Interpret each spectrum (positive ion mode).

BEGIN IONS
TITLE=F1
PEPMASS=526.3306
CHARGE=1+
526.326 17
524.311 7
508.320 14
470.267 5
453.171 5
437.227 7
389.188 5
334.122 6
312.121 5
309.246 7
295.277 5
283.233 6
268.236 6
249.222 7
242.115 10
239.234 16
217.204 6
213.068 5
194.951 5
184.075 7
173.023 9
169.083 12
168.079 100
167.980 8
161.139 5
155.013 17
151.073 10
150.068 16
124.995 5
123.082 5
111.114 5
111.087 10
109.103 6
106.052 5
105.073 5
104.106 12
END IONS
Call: Composition C28H49NO6P+; not identified further. RT 5.8 min.
Annotated peaks: m/z 104.106 C5H14NO+; m/z 184.075 C12H10NO+; m/z 239.234 C16H31O+; m/z 249.222 C17H29O+; m/z 470.267 C24H41NO6P+ (loss of C4H8); m/z 508.320 C28H47NO5P+ (loss of H2O); m/z 526.326 C28H49NO6P+ precursor

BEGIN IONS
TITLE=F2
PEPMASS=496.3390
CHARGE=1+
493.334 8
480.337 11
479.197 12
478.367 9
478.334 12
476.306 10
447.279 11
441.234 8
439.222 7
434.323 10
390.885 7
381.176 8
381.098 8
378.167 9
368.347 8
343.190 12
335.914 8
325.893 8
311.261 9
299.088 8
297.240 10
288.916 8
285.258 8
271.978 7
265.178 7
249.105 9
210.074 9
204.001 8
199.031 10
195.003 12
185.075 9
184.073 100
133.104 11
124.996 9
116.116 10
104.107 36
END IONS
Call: Composition C24H51NO7P+; not identified further. Likely class: Glycerophospholipids. RT 6.0 min.
Annotated peaks: m/z 104.107 C5H14NO+; m/z 195.003 C5H8O6P+; m/z 210.074 C10H12NO4+; m/z 265.178 C16H25O3+; m/z 285.258 C21H33+; m/z 297.240 C18H33O3+; m/z 343.190 C14H32O7P+

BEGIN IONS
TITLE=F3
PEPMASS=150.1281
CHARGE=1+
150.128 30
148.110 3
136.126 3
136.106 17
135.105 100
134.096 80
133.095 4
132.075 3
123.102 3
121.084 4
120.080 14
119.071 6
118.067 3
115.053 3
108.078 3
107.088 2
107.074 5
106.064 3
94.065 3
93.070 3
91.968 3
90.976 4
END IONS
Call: Composition C10H16N+; not identified further. Likely class: Pyridines and derivatives. RT 6.0 min.
Annotated peaks: m/z 120.080 C8H10N+ (loss of C2H6); m/z 134.096 C9H12N+ (loss of CH4); m/z 150.128 C10H16N+ precursor

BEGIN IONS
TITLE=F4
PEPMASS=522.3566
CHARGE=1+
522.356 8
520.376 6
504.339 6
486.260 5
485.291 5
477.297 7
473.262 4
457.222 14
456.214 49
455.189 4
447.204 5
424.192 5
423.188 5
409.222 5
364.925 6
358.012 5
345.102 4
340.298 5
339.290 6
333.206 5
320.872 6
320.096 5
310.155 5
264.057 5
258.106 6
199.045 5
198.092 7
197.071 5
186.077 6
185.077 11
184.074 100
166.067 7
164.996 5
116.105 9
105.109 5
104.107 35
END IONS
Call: Composition C26H53NO7P+; not identified further. Likely class: Glycerophospholipids. RT 6.4 min.
Annotated peaks: m/z 104.107 C5H14NO+; m/z 116.105 C6H14NO+; m/z 198.092 C13H12NO+; m/z 339.290 C21H39O3+; m/z 340.298 C24H38N+; m/z 477.297 C24H46O7P+ (loss of C2H7N); m/z 504.339 C26H51NO6P+ (loss of H2O); m/z 522.356 C26H53NO7P+ precursor

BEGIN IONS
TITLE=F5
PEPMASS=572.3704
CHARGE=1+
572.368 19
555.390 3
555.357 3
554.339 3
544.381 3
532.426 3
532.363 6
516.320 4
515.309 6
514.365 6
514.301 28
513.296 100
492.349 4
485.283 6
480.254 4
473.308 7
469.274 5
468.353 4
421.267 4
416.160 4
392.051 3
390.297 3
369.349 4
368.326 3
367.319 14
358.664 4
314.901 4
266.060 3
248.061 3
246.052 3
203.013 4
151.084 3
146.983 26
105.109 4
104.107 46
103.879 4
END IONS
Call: Ion C28H56NNaO7P+, likely [M+Na]+ of C28H56NO7P; structure open. RT 6.9 min.
Annotated peaks: m/z 104.107 C5H14NO+; m/z 513.296 C25H47NaO7P+ (loss of C3H9N); m/z 515.309 C25H49NaO7P+ (loss of C3H7N); m/z 572.368 C28H56NNaO7P+ precursor

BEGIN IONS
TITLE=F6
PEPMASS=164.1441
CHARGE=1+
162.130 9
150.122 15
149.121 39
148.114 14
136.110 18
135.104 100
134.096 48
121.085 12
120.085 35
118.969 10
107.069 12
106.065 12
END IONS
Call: Ion C11H18N+, likely [M+H]+ of C11H17N; structure open. RT 9.3 min.
Annotated peaks: m/z 106.065 C7H8N+ (loss of C4H10); m/z 134.096 C9H12N+ (loss of C2H6)

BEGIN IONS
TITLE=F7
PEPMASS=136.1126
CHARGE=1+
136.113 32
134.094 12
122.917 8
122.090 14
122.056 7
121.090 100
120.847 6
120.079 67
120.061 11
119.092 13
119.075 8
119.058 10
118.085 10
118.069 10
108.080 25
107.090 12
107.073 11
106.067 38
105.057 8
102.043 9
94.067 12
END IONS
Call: Composition C9H14N+; not identified further. Likely class: Pyridines and derivatives. RT 9.6 min.
Annotated peaks: m/z 108.080 C7H10N+ (loss of C2H4); m/z 120.079 C8H10N+ (loss of CH4); m/z 136.113 C9H14N+ precursor

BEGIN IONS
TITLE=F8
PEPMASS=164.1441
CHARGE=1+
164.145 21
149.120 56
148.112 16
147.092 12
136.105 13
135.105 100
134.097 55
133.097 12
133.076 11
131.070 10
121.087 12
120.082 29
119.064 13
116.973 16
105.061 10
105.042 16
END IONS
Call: Ion C11H18N+, likely [M+H]+ of C11H17N; structure open. RT 9.9 min.
Annotated peaks: m/z 120.082 C8H10N+ (loss of C3H8); m/z 134.097 C9H12N+ (loss of C2H6); m/z 148.112 C10H14N+ (loss of CH4); m/z 164.145 C11H18N+ precursor

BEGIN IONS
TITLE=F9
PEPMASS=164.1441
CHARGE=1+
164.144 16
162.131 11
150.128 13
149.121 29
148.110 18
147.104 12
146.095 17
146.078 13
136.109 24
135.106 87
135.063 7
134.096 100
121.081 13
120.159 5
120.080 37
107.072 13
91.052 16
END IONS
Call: Ion C11H18N+, likely [M+H]+ of C11H17N; structure open. RT 11.0 min.
Annotated peaks: m/z 91.052 C7H7+ (loss of C4H11N); m/z 120.080 C8H10N+ (loss of C3H8); m/z 134.096 C9H12N+ (loss of C2H6); m/z 148.110 C10H14N+ (loss of CH4); m/z 150.128 C10H16N+ (loss of CH2); m/z 164.144 C11H18N+ precursor

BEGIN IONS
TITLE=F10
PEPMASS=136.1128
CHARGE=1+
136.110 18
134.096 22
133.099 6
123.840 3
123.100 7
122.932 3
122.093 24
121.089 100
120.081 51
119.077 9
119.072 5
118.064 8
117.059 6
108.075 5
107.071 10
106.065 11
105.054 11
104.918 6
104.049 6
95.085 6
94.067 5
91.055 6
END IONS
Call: Composition C9H14N+; not identified further. Likely class: Pyridines and derivatives. RT 11.8 min.
Annotated peaks: m/z 91.055 C7H7+ (loss of C2H7N); m/z 95.085 C7H11+ (loss of C2H3N); m/z 106.065 C7H8N+ (loss of C2H6); m/z 120.081 C8H10N+ (loss of CH4); m/z 136.110 C9H14N+ precursor

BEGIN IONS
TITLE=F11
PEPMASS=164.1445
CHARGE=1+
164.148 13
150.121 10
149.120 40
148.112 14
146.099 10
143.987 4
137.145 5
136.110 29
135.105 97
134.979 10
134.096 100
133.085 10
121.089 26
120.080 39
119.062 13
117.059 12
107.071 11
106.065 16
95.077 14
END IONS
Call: Ion C11H18N+, likely [M+H]+ of C11H17N; structure open. RT 12.0 min.
Annotated peaks: m/z 106.065 C7H8N+ (loss of C4H10); m/z 120.080 C8H10N+ (loss of C3H8); m/z 134.096 C9H12N+ (loss of C2H6); m/z 148.112 C10H14N+ (loss of CH4)

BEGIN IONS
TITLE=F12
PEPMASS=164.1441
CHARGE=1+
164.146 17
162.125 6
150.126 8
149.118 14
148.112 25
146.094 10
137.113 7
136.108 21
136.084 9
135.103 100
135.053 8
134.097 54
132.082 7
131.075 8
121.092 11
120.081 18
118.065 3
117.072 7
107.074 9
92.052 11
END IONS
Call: Ion C11H18N+, likely [M+H]+ of C11H17N; structure open. Likely class: Pyridines and derivatives. RT 12.6 min.
Annotated peaks: m/z 120.081 C8H10N+ (loss of C3H8); m/z 134.097 C9H12N+ (loss of C2H6); m/z 148.112 C10H14N+ (loss of CH4); m/z 150.126 C10H16N+ (loss of CH2)

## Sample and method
Source given for the study: Scleractinia
Mass spectrometer: maXis
Preparation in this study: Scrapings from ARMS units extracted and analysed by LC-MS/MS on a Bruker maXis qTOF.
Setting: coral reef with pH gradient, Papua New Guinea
Method: maXis qTOF LC-MS
Material: ARMS unit scrapings
Data set: Papua New Guinea pH gradient ARMS
